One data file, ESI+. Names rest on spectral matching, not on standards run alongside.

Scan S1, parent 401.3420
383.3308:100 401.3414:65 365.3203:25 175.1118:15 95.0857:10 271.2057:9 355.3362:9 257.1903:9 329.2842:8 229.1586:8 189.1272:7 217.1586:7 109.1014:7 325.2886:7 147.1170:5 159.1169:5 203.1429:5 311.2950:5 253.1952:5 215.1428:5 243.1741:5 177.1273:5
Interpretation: Ion formula C27H45O2+; adduct and structure open. Likely class: Steroids and steroid derivatives. Confidence 1.00. tR 32.0 min.
Assigned peaks: 401.3414: C27H45O2+ precursor; 383.3308: C27H43O+ loss of H2O; 365.3203: C27H41+ loss of 2 H2O; 355.3362: C26H43+ loss of CH2O2; 329.2842: C23H37O+ loss of C4H8O; 325.2886: C24H37+ loss of C3H8O2; 311.2950: C20H39O2+ loss of C7H6; 271.2057: C19H27O+ loss of C8H18O; 257.1903: C18H25O+ loss of C9H20O; 243.1741: C17H23O+ loss of C10H22O; 229.1586: C16H21O+ loss of C11H24O; 217.1586: C15H21O+ loss of C12H24O; 215.1428: C15H19O+ loss of C12H26O; 203.1429: C14H19O+ loss of C13H26O; 189.1272: C13H17O+; 177.1273: C12H17O+; 175.1118: C12H15O+; 159.1169: C12H15+; 147.1170: C11H15+; 109.1014: C8H13+; 95.0857: C7H11+

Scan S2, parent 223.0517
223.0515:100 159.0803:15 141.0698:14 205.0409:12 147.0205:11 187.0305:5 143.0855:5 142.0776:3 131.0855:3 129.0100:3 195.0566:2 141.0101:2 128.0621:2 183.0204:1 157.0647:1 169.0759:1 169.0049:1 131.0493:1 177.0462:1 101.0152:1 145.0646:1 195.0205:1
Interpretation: Formula only (level 4): ion C12H12ClO2+; adduct uncertain. tR 33.3 min.
Assigned peaks: 223.0515: C12H12ClO2+ precursor; 205.0409: C12H10ClO+ loss of H2O; 195.0566: C11H12ClO+ loss of CO; 195.0205: C10H8ClO2+ loss of C2H4; 187.0305: C12H8Cl+ loss of 2 H2O; 183.0204: C9H8ClO2+ loss of C3H4; 177.0462: C11H10Cl+ loss of CH2O2; 169.0049: C8H6ClO2+ loss of C4H6; 159.0803: C11H11O+ loss of CHClO; 157.0647: C11H9O+ loss of CH3ClO; 147.0205: C6H8ClO2+ loss of C6H4; 145.0646: C10H9O+ loss of C2H3ClO; 143.0855: C11H11+ loss of CHClO2; 142.0776: C11H10+•; 141.0698: C11H9+ loss of CH3ClO2; 141.0101: C7H6ClO+ loss of C5H6O; 131.0855: C10H11+ loss of C2HClO2; 131.0493: C9H7O+ loss of C3H5ClO; 129.0100: C6H6ClO+ loss of C6H6O; 128.0621: C10H8+•; 101.0152: C5H6Cl+ loss of C7H6O2

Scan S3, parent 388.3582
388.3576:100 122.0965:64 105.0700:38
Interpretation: [M+H]+ of C26H45NO; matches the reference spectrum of CCCCCCCCCCCCCCCCCC(=O)NCCc1ccccc1. The spectrum does not place double bonds or branches. tR 36.1 min.
Assigned peaks: 388.3576: C26H46NO+ precursor; 122.0965: C8H12N+; 105.0700: C8H9+

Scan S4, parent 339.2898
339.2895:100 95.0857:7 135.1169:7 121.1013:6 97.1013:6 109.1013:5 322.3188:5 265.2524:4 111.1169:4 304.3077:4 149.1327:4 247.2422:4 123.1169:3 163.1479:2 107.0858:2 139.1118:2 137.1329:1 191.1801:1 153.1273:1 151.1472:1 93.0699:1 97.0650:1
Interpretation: Ion formula C21H39O3+; adduct and structure open. Confidence 1.00. tR 36.4 min.
Assigned peaks: 339.2895: C21H39O3+ precursor; 265.2524: C18H33O+ loss of C3H6O2; 247.2422: C18H31+ loss of C3H8O3; 191.1801: C14H23+ loss of C7H16O3; 163.1479: C12H19+ loss of C9H20O3; 153.1273: C10H17O+ loss of C11H22O2; 149.1327: C11H17+ loss of C10H22O3; 139.1118: C9H15O+; 137.1329: C10H17+; 135.1169: C10H15+; 123.1169: C9H15+; 121.1013: C9H13+; 111.1169: C8H15+; 109.1013: C8H13+; 107.0858: C8H11+; 97.1013: C7H13+; 97.0650: C6H9O+; 95.0857: C7H11+; 93.0699: C7H9+

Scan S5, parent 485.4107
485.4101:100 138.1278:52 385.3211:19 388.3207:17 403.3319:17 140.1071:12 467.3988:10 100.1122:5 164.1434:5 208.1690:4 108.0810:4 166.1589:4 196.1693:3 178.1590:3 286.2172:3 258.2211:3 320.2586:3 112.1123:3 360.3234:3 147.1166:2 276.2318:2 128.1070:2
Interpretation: Best ion formula, uncertain: C31H53N2O2+. Confidence 0.76. tR 38.0 min.
Assigned peaks: 485.4101: C31H53N2O2+ precursor; 467.3988: C31H51N2O+ loss of H2O; 403.3319: C25H43N2O2+ loss of C6H10; 388.3207: C25H42NO2+ loss of C6H11N; 385.3211: C25H41N2O+ loss of C6H12O; 320.2586: C20H34NO2+ loss of C11H19N; 286.2172: C19H28NO+ loss of C12H25NO; 276.2318: C18H30NO+; 258.2211: C18H28N+; 208.1690: C13H22NO+; 196.1693: C12H22NO+; 178.1590: C12H20N+; 166.1589: C11H20N+; 164.1434: C11H18N+; 147.1166: C11H15+; 140.1071: C8H14NO+; 138.1278: C9H16N+; 128.1070: C7H14NO+; 112.1123: C7H14N+; 108.0810: C7H10N+; 100.1122: C6H14N+

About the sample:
Sample origin: Homo sapiens
Instrument: LTQ Orbitrap Velos
Study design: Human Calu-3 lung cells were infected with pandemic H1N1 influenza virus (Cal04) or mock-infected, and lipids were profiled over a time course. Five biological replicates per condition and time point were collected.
Run details: method: lipidomics LC-MS/MS, positive mode, C18 column, LTQ Orbitrap Velos; extract: MPLEx chloroform/methanol, organic phase (lipids); material: cultured lung cells, lipid extract; time: 0 h; treatment: mock infection; strain: Calu-3
Title: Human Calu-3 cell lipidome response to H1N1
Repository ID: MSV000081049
